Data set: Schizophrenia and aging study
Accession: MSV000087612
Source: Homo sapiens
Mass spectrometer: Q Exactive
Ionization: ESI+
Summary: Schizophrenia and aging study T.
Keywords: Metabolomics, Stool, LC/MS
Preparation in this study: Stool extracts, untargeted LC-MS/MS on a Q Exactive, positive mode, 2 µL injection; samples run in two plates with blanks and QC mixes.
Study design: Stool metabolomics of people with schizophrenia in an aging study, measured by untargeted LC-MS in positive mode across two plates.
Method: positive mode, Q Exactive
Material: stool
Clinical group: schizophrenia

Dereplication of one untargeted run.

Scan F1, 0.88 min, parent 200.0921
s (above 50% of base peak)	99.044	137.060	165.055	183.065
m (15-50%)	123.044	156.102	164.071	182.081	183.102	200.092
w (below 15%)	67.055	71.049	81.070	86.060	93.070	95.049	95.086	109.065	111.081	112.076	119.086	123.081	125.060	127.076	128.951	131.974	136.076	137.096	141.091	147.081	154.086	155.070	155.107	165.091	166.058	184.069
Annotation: Ion formula C9H14NO4+; adduct and structure open. (p = 0.95).
Annotated peaks: 67.055 = C5H7+ (C4H7NO4 lost); 71.049 = C4H7O+ (C5H7NO3 lost); 81.070 = C6H9+ (C3H5NO4 lost); 86.060 = C4H8NO+ (C5H6O3 lost); 93.070 = C7H9+ (C2H5NO4 lost); 95.049 = C6H7O+ (C3H7NO3 lost); 95.086 = C7H11+ (C2H3NO4 lost); 99.044 = C5H7O2+ (C4H7NO2 lost); 109.065 = C7H9O+ (C2H5NO3 lost); 111.081 = C7H11O+ (C2H3NO3 lost); 112.076 = C6H10NO+ (C3H4O3 lost); 123.044 = C7H7O2+ (C2H7NO2 lost); 123.081 = C8H11O+ (CH3NO3 lost); 125.060 = C7H9O2+ (C2H5NO2 lost); 127.076 = C7H11O2+ (C2H3NO2 lost); 136.076 = C8H10NO+ (CH2O2 + H2O lost); 137.060 = C8H9O2+ (CH5NO2 lost); 141.091 = C8H13O2+ (CHNO2 lost); 154.086 = C8H12NO2+ (CH2O2 lost); 155.070 = C8H11O3+ (CH3NO lost); 156.102 = C8H14NO2+ (CO2 lost); 164.071 = C9H10NO2+ (2 H2O lost); 165.055 = C9H9O3+ (H2O + NH3 lost); 182.081 = C9H12NO3+ (H2O lost); 183.065 = C9H11O4+ (NH3 lost); 200.092 = precursor

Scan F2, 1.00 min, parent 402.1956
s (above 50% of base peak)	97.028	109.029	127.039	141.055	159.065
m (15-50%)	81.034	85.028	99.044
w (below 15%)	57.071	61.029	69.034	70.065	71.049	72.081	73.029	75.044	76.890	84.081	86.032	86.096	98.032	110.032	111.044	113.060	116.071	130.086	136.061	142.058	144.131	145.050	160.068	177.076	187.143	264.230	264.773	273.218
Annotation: C15H32NO11+; most likely C15H28O11 as [M+NH4]+. No structure assigned. Class: Organooxygen compounds. (p = 0.97).
Annotated peaks: 69.034 = C4H5O+; 71.049 = C4H7O+; 75.044 = C3H7O2+; 81.034 = C5H5O+; 85.028 = C4H5O2+; 97.028 = C5H5O2+; 99.044 = C5H7O2+; 109.029 = C6H5O2+; 111.044 = C6H7O2+; 113.060 = C6H9O2+; 127.039 = C6H7O3+; 141.055 = C7H9O3+; 145.050 = C6H9O4+; 159.065 = C7H11O4+; 177.076 = C7H13O5+

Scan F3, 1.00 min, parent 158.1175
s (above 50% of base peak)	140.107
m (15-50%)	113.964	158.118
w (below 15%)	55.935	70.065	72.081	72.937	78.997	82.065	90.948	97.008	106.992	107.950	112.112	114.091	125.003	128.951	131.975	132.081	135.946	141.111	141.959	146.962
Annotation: Ion formula C8H16NO2+; adduct and structure open. (p = 1.00).
Annotated peaks: 112.112 = C7H14N+ (CH2O2 lost); 114.091 = C6H12NO+ (C2H4O lost); 140.107 = C8H14NO+ (H2O lost); 158.118 = precursor

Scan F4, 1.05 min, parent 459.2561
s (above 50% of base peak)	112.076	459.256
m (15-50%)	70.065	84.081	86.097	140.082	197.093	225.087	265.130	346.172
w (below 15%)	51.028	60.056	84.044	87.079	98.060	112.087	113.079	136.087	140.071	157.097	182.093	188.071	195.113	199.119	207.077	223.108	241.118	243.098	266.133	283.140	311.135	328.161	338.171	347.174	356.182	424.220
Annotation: C19H35N6O7+; most likely C19H34N6O7 as [M+H]+. No structure assigned. (p = 0.97).
Annotated peaks: 70.065 = C4H8N+; 84.044 = C4H6NO+; 84.081 = C5H10N+; 86.097 = C5H12N+; 98.060 = C5H8NO+; 112.076 = C6H10NO+; 112.087 = C5H10N3+; 136.087 = C7H10N3+; 140.071 = C7H10NO2+; 140.082 = C6H10N3O+; 157.097 = C7H13N2O2+; 182.093 = C8H12N3O2+; 188.071 = C11H10NO2+; 195.113 = C10H15N2O2+; 197.093 = C9H13N2O3+; 199.119 = C8H15N4O2+; 207.077 = C10H11N2O3+; 223.108 = C11H15N2O3+; 225.087 = C10H13N2O4+; 241.118 = C11H17N2O4+; 265.130 = C12H17N4O3+ (C7H18N2O4 lost); 283.140 = C12H19N4O4+ (C7H16N2O3 lost); 311.135 = C13H19N4O5+ (C6H16N2O2 lost); 328.161 = C13H22N5O5+ (C6H13NO2 lost); 338.171 = C16H24N3O5+ (C3H11N3O2 lost); 346.172 = C13H24N5O6+ (C6H11NO lost); 356.182 = C16H26N3O6+ (C3H9N3O lost); 424.220 = C19H30N5O6+ (H2O + NH3 lost); 459.256 = precursor

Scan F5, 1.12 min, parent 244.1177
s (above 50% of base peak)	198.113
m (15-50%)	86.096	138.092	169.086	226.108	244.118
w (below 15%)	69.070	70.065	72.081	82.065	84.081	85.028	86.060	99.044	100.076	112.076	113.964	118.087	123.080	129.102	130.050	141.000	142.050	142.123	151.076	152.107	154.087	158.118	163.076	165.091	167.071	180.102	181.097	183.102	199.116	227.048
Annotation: C11H18NO5+; most likely C11H17NO5 as [M+H]+. No structure assigned. (p = 0.95).
Chance of each structure for C11H17NO5 [M+H]+: CC(C)C(NC(=O)CC=CCC(=O)O)C(=O)O (in silico), p=0.13; something else, p=0.87
Annotated peaks: 69.070 = C5H9+ (C6H9NO5 lost); 70.065 = C4H8N+ (C7H10O5 lost); 72.081 = C4H10N+ (C7H8O5 lost); 82.065 = C5H8N+ (C6H10O5 lost); 84.081 = C5H10N+ (C6H8O5 lost); 86.096 = C5H12N+ (C6H6O5 lost); 99.044 = C5H7O2+ (C6H11NO3 lost); 100.076 = C5H10NO+ (C6H8O4 lost); 112.076 = C6H10NO+ (C5H8O4 lost); 118.087 = C5H12NO2+ (C6H6O3 lost); 123.080 = C8H11O+ (C3H7NO4 lost); 130.050 = C5H8NO3+ (C6H10O2 lost); 138.092 = C8H12NO+ (C3H6O4 lost); 142.050 = C6H8NO3+ (C5H10O2 lost); 142.123 = C8H16NO+ (C3H2O4 lost); 151.076 = C9H11O2+ (C2H7NO3 lost); 152.107 = C9H14NO+ (C2H4O4 lost); 154.087 = C8H12NO2+ (C3H6O3 lost); 158.118 = C8H16NO2+ (C3H2O3 lost); 165.091 = C10H13O2+ (CH5NO3 lost); 169.086 = C9H13O3+ (C2H5NO2 lost); 180.102 = C10H14NO2+ (CH2O2 + H2O lost); 183.102 = C10H15O3+ (CH3NO2 lost); 198.113 = C10H16NO3+ (CH2O2 lost); 226.108 = C11H16NO4+ (H2O lost); 244.118 = precursor

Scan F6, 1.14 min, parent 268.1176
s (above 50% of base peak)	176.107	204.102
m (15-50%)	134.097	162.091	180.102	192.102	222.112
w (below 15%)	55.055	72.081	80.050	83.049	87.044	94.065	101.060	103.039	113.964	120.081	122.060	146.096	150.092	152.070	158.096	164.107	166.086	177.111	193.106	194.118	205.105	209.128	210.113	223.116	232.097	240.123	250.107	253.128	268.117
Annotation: Ion formula C13H18NO5+; adduct and structure open. (p = 0.99).
Annotated peaks: 55.055 = C4H7+; 80.050 = C5H6N+ (C8H12O5 lost); 94.065 = C6H8N+ (C7H10O5 lost); 101.060 = C5H9O2+ (C8H9NO3 lost); 103.039 = C4H7O3+ (C9H11NO2 lost); 122.060 = C7H8NO+ (C6H10O4 lost); 134.097 = C9H12N+ (C4H6O5 lost); 146.096 = C10H12N+ (C3H6O5 lost); 158.096 = C11H12N+ (C2H6O5 lost); 162.091 = C10H12NO+ (C3H6O4 lost); 164.107 = C10H14NO+ (C3H4O4 lost); 166.086 = C9H12NO2+ (C4H6O3 lost); 176.107 = C11H14NO+ (C2H4O4 lost); 180.102 = C10H14NO2+ (C3H4O3 lost); 192.102 = C11H14NO2+ (C2H4O3 lost); 194.118 = C11H16NO2+ (C2H2O3 lost); 204.102 = C12H14NO2+ (CH2O2 + H2O lost); 210.113 = C11H16NO3+ (C2H2O2 lost); 222.112 = C12H16NO3+ (CH2O2 lost); 240.123 = C12H18NO4+ (CO lost); 250.107 = C13H16NO4+ (H2O lost); 268.117 = precursor

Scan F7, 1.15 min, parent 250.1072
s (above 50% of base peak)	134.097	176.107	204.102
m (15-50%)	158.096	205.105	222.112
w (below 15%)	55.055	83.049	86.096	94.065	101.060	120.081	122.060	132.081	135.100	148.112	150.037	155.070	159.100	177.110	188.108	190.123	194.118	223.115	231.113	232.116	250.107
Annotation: Ion formula C13H16NO4+; adduct and structure open. (p = 1.00).
Annotated peaks: 55.055 = C4H7+ (C9H9NO4 lost); 83.049 = C5H7O+ (C8H9NO3 lost); 86.096 = C5H12N+ (C8H4O4 lost); 94.065 = C6H8N+ (C7H8O4 lost); 101.060 = C5H9O2+ (C8H7NO2 lost); 134.097 = C9H12N+ (C4H4O4 lost); 158.096 = C11H12N+ (C2H4O4 lost); 176.107 = C11H14NO+ (C2H2O3 lost); 204.102 = C12H14NO2+ (CH2O2 lost); 222.112 = C12H16NO3+ (CO lost); 250.107 = precursor

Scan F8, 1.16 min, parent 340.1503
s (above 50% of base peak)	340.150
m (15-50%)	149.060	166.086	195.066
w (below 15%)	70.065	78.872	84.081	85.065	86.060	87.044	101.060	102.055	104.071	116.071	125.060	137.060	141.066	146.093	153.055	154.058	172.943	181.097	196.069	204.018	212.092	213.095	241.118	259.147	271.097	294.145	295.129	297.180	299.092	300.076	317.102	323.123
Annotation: C15H22N3O6+; most likely C15H21N3O6 as [M+H]+. No structure assigned. (p = 0.92).
Annotated peaks: 70.065 = C4H8N+; 84.081 = C5H10N+; 85.065 = C5H9O+; 86.060 = C4H8NO+; 87.044 = C4H7O2+; 101.060 = C5H9O2+; 102.055 = C4H8NO2+; 104.071 = C4H10NO2+; 116.071 = C5H10NO2+; 125.060 = C7H9O2+; 137.060 = C8H9O2+; 141.066 = C6H9N2O2+ (C9H13NO4 lost); 146.093 = C5H12N3O2+ (C10H10O4 lost); 149.060 = C9H9O2+ (C6H13N3O4 lost); 153.055 = C8H9O3+ (C7H13N3O3 lost); 166.086 = C9H12NO2+ (C6H10N2O4 lost); 181.097 = C9H13N2O2+ (C6H9NO4 lost); 195.066 = C10H11O4+ (C5H11N3O2 lost); 212.092 = C10H14NO4+ (C5H8N2O2 lost); 241.118 = C11H17N2O4+ (C4H5NO2 lost); 294.145 = C14H20N3O4+ (CH2O2 lost); 295.129 = C14H19N2O5+ (CH3NO lost); 323.123 = C15H19N2O6+ (NH3 lost); 340.150 = precursor
